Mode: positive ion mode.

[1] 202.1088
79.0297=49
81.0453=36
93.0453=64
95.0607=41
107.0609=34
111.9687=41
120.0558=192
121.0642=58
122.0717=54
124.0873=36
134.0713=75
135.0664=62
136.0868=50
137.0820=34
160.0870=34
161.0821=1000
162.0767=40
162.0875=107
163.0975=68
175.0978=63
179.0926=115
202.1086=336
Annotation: The ion is C10H12N5+. Confidence 0.99. tR 6.2 min.
Peaks: 79.0297 C4H3N2+; 93.0453 C5H5N2+; 95.0607 C5H7N2+; 120.0558 C6H6N3+; 122.0717 C6H8N3+; 134.0713 C7H8N3+; 135.0664 C6H7N4+; 136.0868 C7H10N3+; 161.0821 C8H9N4+; 162.0767 C7H8N5+; 163.0975 C8H11N4+; 175.0978 C9H11N4+; 202.1086 precursor

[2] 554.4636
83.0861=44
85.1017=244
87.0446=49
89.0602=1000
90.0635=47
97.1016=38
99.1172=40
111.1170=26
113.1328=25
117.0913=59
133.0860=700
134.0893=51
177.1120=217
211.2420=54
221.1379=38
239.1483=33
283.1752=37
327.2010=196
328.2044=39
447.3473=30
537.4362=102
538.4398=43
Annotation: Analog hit: Polidocanol | CCCCCCCCCCCCOCCOCCOCCOCCOCCOCCOCCOCCOCCO | [M+NH4]+ | delta -46.0055 | -CH2O2. Formula C29H60O8, [M+NH4]+. Treat the relationship as a lead only. tR 5.8 min.
Peaks: 83.0861 C6H11+; 85.1017 C6H13+; 87.0446 C4H7O2+; 97.1016 C7H13+; 99.1172 C7H15+; 111.1170 C8H15+; 113.1328 C8H17+; 117.0913 C6H13O2+; 211.2420 C15H31+; 239.1483 C10H23O6+; 283.1752 C12H27O7+; 327.2010 C14H31O8+; 537.4362 C29H61O8+

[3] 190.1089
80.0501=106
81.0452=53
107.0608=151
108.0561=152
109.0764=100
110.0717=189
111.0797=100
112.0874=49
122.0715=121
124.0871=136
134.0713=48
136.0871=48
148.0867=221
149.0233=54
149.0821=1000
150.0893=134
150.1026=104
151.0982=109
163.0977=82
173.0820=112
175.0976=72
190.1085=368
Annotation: The ion is C9H12N5+. Confidence 0.97. tR 6.2 min.
Peaks: 80.0501 C5H6N+; 81.0452 C4H5N2+; 107.0608 C6H7N2+; 108.0561 C5H6N3+; 109.0764 C6H9N2+; 110.0717 C5H8N3+; 112.0874 C5H10N3+; 122.0715 C6H8N3+; 124.0871 C6H10N3+; 134.0713 C7H8N3+; 136.0871 C7H10N3+; 148.0867 C8H10N3+; 149.0821 C7H9N4+; 150.0893 C7H10N4+•; 150.1026 C8H12N3+; 151.0982 C7H11N4+; 163.0977 C8H11N4+; 173.0820 C9H9N4+; 190.1085 precursor

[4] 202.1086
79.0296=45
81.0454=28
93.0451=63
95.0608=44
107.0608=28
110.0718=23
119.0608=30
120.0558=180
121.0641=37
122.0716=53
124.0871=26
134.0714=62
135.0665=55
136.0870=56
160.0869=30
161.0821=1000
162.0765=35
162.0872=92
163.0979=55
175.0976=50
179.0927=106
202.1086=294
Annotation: The ion is C10H12N5+. Confidence 0.99. tR 6.3 min.
Peaks: 79.0296 C4H3N2+; 93.0451 C5H5N2+; 95.0608 C5H7N2+; 120.0558 C6H6N3+; 122.0716 C6H8N3+; 134.0714 C7H8N3+; 135.0665 C6H7N4+; 136.0870 C7H10N3+; 161.0821 C8H9N4+; 163.0979 C8H11N4+; 175.0976 C9H11N4+; 202.1086 precursor

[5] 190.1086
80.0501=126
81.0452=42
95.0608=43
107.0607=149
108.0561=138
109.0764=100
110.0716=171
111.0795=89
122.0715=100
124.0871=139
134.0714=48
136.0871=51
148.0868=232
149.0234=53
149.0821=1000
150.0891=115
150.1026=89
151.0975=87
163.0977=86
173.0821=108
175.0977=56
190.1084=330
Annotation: The ion is C9H12N5+. Confidence 0.97. tR 6.5 min.
Peaks: 80.0501 C5H6N+; 81.0452 C4H5N2+; 95.0608 C5H7N2+; 107.0607 C6H7N2+; 108.0561 C5H6N3+; 109.0764 C6H9N2+; 110.0716 C5H8N3+; 122.0715 C6H8N3+; 124.0871 C6H10N3+; 134.0714 C7H8N3+; 136.0871 C7H10N3+; 148.0868 C8H10N3+; 149.0821 C7H9N4+; 150.1026 C8H12N3+; 151.0975 C7H11N4+; 163.0977 C8H11N4+; 173.0821 C9H9N4+; 190.1084 precursor

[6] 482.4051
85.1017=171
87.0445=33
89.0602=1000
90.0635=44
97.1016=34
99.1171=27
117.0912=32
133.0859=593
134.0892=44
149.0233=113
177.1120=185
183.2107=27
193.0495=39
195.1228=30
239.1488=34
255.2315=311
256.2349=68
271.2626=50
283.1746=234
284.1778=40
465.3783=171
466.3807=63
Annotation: Ion C25H56NO7+, likely [M+NH4]+ of C25H52O7; structure open. Confidence 0.98. tR 5.7 min.
Peaks: 85.1017 C6H13+; 255.2315 C16H31O2+; 283.1746 C12H27O7+; 465.3783 C25H53O7+
Ranked candidates for C25H52O7 [M+NH4]+: CCCCCCCCCCCCCOCCOCCOCCOCCOCCOCCO (30%); CC(C)CCCCCCCCCCOCCOCCOCCOCCOCCOCCO (12%); not listed (58%)

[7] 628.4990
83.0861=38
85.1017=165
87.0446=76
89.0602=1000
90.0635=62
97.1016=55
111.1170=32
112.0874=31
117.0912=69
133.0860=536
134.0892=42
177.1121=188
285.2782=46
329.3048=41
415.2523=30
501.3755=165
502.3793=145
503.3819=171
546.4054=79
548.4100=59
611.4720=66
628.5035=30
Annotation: The ion is C32H70NO10+. Likely class: Organooxygen compounds. Confidence 0.99. tR 6.0 min.
Peaks: 85.1017 C6H13+; 87.0446 C4H7O2+; 89.0602 C4H9O2+; 97.1016 C7H13+; 117.0912 C6H13O2+; 133.0860 C6H13O3+; 177.1121 C8H17O4+; 285.2782 C18H37O2+; 329.3048 C20H41O3+; 611.4720 C32H67O10+; 628.5035 precursor

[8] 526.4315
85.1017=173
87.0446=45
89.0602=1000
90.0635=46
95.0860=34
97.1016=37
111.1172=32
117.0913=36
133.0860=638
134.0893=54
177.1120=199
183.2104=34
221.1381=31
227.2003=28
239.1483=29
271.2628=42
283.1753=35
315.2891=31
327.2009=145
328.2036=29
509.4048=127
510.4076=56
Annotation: Ion C27H60NO8+, likely [M+NH4]+ of C27H56O8; structure open. Likely class: Organooxygen compounds. Confidence 0.95. tR 5.7 min.
Peaks: 85.1017 C6H13+; 87.0446 C4H7O2+; 271.2628 C17H35O2+; 327.2009 C14H31O8+; 509.4048 C27H57O8+
Ranked candidates for C27H56O8 [M+NH4]+: CCCCCCCCCCCCCOCCOCCOCCOCCOCCOCCOCCO (19%); CCCCCCCCCCCC(C)OCCOCCOCCOCCOCCOCCOCCO (in silico) (10%); not listed (71%)

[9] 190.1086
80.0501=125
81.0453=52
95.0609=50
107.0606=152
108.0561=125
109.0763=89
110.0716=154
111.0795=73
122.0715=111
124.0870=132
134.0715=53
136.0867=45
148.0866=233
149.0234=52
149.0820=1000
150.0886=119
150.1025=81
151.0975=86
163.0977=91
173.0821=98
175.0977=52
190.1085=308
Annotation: The ion is C9H12N5+. Confidence 0.97. tR 6.4 min.
Peaks: 80.0501 C5H6N+; 81.0453 C4H5N2+; 95.0609 C5H7N2+; 107.0606 C6H7N2+; 108.0561 C5H6N3+; 109.0763 C6H9N2+; 110.0716 C5H8N3+; 122.0715 C6H8N3+; 124.0870 C6H10N3+; 134.0715 C7H8N3+; 136.0867 C7H10N3+; 148.0866 C8H10N3+; 149.0820 C7H9N4+; 150.1025 C8H12N3+; 151.0975 C7H11N4+; 163.0977 C8H11N4+; 173.0821 C9H9N4+; 190.1085 precursor

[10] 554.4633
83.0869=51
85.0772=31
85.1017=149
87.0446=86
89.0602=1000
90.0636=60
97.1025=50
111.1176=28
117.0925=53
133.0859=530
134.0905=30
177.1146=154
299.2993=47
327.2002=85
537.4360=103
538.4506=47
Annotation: Ion C29H64NO8+, likely [M+NH4]+ of C29H60O8; structure open. Confidence 0.99. tR 6.4 min.
Peaks: 85.1017 C6H13+; 87.0446 C4H7O2+; 327.2002 C14H31O8+; 537.4360 C29H61O8+
Ranked candidates for C29H60O8 [M+NH4]+: CCCCCCCCCCCCCCCOCCOCCOCCOCCOCCOCCOCCO (48%); not listed (52%)

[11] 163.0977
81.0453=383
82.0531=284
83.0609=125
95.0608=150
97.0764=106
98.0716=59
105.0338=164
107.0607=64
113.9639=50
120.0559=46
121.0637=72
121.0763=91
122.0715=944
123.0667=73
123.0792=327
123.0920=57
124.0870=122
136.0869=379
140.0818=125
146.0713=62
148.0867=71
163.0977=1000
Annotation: The ion is C8H11N4+. Confidence 1.00. tR 6.4 min.
Peaks: 81.0453 C4H5N2+; 83.0609 C4H7N2+; 95.0608 C5H7N2+; 97.0764 C5H9N2+; 98.0716 C4H8N3+; 107.0607 C6H7N2+; 120.0559 C6H6N3+; 121.0763 C7H9N2+; 122.0715 C6H8N3+; 124.0870 C6H10N3+; 136.0869 C7H10N3+; 146.0713 C8H8N3+; 163.0977 precursor

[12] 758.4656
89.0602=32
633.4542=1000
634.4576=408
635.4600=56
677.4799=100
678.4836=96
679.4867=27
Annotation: Unassigned. tR 6.1 min.

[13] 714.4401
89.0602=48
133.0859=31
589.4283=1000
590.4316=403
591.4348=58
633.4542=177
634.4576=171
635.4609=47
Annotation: Not annotated. tR 6.1 min.

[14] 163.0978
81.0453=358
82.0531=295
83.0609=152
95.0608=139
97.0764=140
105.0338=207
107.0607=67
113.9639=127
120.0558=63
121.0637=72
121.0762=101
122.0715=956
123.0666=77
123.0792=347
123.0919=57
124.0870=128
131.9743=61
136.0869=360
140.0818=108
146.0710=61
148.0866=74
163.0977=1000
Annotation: The ion is C8H11N4+. Confidence 1.00. tR 6.2 min.
Peaks: 81.0453 C4H5N2+; 83.0609 C4H7N2+; 95.0608 C5H7N2+; 97.0764 C5H9N2+; 107.0607 C6H7N2+; 120.0558 C6H6N3+; 121.0762 C7H9N2+; 122.0715 C6H8N3+; 124.0870 C6H10N3+; 136.0869 C7H10N3+; 146.0710 C8H8N3+; 163.0977 precursor

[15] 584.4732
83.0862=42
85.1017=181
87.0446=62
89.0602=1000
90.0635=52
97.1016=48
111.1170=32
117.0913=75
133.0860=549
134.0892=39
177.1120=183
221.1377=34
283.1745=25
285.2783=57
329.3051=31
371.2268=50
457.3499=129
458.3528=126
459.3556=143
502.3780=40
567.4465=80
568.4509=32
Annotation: The ion is C30H66NO9+. Confidence 1.00. tR 6.0 min.
Peaks: 83.0862 C6H11+; 85.1017 C6H13+; 87.0446 C4H7O2+; 89.0602 C4H9O2+; 97.1016 C7H13+; 117.0913 C6H13O2+; 133.0860 C6H13O3+; 177.1120 C8H17O4+; 285.2783 C18H37O2+; 371.2268 C16H35O9+; 567.4465 C30H63O9+

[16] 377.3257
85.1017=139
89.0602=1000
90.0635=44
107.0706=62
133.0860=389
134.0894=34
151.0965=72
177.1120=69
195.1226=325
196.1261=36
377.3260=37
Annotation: The ion is C21H45O5+. Likely class: Organooxygen compounds. Confidence 1.00. tR 5.7 min.
Peaks: 85.1017 C6H13+; 107.0706 C4H11O3+; 151.0965 C6H15O4+; 195.1226 C8H19O5+; 377.3260 precursor

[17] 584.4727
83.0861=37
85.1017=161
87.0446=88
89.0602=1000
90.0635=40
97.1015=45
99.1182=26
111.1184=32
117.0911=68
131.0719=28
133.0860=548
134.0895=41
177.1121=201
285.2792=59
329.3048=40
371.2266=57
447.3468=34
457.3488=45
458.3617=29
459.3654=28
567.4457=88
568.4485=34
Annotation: The ion is C30H66NO9+. Confidence 1.00. tR 6.1 min.
Peaks: 85.1017 C6H13+; 87.0446 C4H7O2+; 89.0602 C4H9O2+; 97.1015 C7H13+; 117.0911 C6H13O2+; 133.0860 C6H13O3+; 177.1121 C8H17O4+; 285.2792 C18H37O2+; 371.2266 C16H35O9+; 567.4457 C30H63O9+

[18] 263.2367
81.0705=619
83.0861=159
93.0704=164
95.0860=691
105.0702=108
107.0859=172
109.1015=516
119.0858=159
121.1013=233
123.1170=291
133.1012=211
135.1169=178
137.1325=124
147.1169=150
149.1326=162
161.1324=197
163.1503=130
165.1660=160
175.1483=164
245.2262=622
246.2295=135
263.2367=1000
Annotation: The ion is C18H31O+. Possibly formed in the source. Confidence 1.00. tR 5.9 min.
Peaks: 81.0705 C6H9+; 83.0861 C6H11+; 93.0704 C7H9+; 95.0860 C7H11+; 105.0702 C8H9+; 107.0859 C8H11+; 109.1015 C8H13+; 119.0858 C9H11+; 121.1013 C9H13+; 123.1170 C9H15+; 133.1012 C10H13+; 135.1169 C10H15+; 137.1325 C10H17+; 147.1169 C11H15+; 149.1326 C11H17+; 161.1324 C12H17+; 175.1483 C13H19+; 245.2262 C18H29+; 263.2367 precursor

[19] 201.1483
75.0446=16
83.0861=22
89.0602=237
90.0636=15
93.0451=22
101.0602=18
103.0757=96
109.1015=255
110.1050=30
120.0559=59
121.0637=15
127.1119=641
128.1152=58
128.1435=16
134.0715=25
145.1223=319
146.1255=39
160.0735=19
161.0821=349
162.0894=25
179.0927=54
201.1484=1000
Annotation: The ion is C11H21O3+. Confidence 1.00. tR 5.9 min.
Peaks: 103.0757 C5H11O2+; 109.1015 C8H13+; 127.1119 C8H15O+; 145.1223 C8H17O2+; 201.1484 precursor
Ranked candidates for C11H20O3 [M+H]+: oxiran-2-ylmethyl octanoate, CCCCCCCC(=O)OCC1CO1 (13%); not listed (87%)

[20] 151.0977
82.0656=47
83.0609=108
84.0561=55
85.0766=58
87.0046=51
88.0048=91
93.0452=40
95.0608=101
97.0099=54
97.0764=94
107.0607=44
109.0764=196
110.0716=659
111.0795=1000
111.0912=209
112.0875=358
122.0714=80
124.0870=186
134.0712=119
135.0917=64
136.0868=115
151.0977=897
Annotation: The ion is C7H11N4+. Confidence 0.99. tR 6.5 min.
Peaks: 82.0656 C5H8N+; 83.0609 C4H7N2+; 84.0561 C3H6N3+; 85.0766 C4H9N2+; 93.0452 C5H5N2+; 95.0608 C5H7N2+; 97.0764 C5H9N2+; 107.0607 C6H7N2+; 109.0764 C6H9N2+; 110.0716 C5H8N3+; 111.0912 C6H11N2+; 112.0875 C5H10N3+; 122.0714 C6H8N3+; 124.0870 C6H10N3+; 134.0712 C7H8N3+; 151.0977 precursor

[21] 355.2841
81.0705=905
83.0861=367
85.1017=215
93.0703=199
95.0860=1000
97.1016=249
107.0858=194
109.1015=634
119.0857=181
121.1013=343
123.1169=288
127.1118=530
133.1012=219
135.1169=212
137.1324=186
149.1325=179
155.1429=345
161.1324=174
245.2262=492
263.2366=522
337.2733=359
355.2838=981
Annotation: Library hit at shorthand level: MG 18:2 | C21H38O4 | [M+H]+. Double-bond position and branching are not determined. tR 5.8 min.
Peaks: 81.0705 C6H9+; 83.0861 C6H11+; 85.1017 C6H13+; 93.0703 C7H9+; 95.0860 C7H11+; 97.1016 C7H13+; 107.0858 C8H11+; 109.1015 C8H13+; 119.0857 C9H11+; 121.1013 C9H13+; 123.1169 C9H15+; 133.1012 C10H13+; 135.1169 C10H15+; 137.1324 C10H17+; 149.1325 C11H17+; 161.1324 C12H17+; 245.2262 C18H29+; 263.2366 C18H31O+; 337.2733 C21H37O3+; 355.2838 precursor

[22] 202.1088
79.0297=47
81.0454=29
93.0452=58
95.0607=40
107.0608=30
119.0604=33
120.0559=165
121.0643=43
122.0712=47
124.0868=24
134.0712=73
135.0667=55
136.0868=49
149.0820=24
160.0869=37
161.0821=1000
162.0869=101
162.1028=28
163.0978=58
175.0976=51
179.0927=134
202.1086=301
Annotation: The ion is C10H12N5+. Confidence 0.99. tR 6.5 min.
Peaks: 79.0297 C4H3N2+; 93.0452 C5H5N2+; 120.0559 C6H6N3+; 122.0712 C6H8N3+; 134.0712 C7H8N3+; 135.0667 C6H7N4+; 136.0868 C7H10N3+; 161.0821 C8H9N4+; 163.0978 C8H11N4+; 175.0976 C9H11N4+; 202.1086 precursor

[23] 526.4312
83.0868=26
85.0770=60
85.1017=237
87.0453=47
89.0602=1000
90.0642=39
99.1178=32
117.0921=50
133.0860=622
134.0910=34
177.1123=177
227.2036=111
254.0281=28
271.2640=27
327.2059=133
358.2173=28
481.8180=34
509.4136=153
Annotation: Ion C27H60NO8+, likely [M+NH4]+ of C27H56O8; structure open. Confidence 0.96. tR 6.5 min.
Peaks: 85.1017 C6H13+; 117.0921 C6H13O2+
Ranked candidates for C27H56O8 [M+NH4]+: CCCCCCCCCCCCCOCCOCCOCCOCCOCCOCCOCCO (30%); CC(C)CCCCCCCCCCOCCOCCOCCOCCOCCOCCOCCO (16%); not listed (54%)

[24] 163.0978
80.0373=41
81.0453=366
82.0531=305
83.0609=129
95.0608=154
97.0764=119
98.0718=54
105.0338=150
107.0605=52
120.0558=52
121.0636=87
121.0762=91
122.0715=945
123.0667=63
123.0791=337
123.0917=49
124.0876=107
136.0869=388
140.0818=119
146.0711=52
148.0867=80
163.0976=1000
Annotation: The ion is C8H11N4+. Confidence 1.00. tR 6.5 min.
Peaks: 81.0453 C4H5N2+; 83.0609 C4H7N2+; 95.0608 C5H7N2+; 97.0764 C5H9N2+; 98.0718 C4H8N3+; 107.0605 C6H7N2+; 120.0558 C6H6N3+; 121.0762 C7H9N2+; 122.0715 C6H8N3+; 124.0876 C6H10N3+; 136.0869 C7H10N3+; 146.0711 C8H8N3+; 163.0976 precursor

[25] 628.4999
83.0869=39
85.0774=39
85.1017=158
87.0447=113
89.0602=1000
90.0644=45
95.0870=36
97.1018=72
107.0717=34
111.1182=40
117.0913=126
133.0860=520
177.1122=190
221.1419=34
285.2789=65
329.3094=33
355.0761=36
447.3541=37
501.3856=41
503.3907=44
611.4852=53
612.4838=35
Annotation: The ion is C32H70NO10+. Confidence 0.96. tR 6.1 min.
Peaks: 85.1017 C6H13+; 87.0447 C4H7O2+; 89.0602 C4H9O2+; 97.1018 C7H13+; 117.0913 C6H13O2+; 133.0860 C6H13O3+; 177.1122 C8H17O4+; 285.2789 C18H37O2+

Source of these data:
Listed for the study as a whole: Homo sapiens, environmental samples
Instrument: Orbitrap (Q-Exactive)
Preparation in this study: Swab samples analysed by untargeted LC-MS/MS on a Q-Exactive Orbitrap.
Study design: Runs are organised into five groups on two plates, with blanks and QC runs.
Run details: material: swab
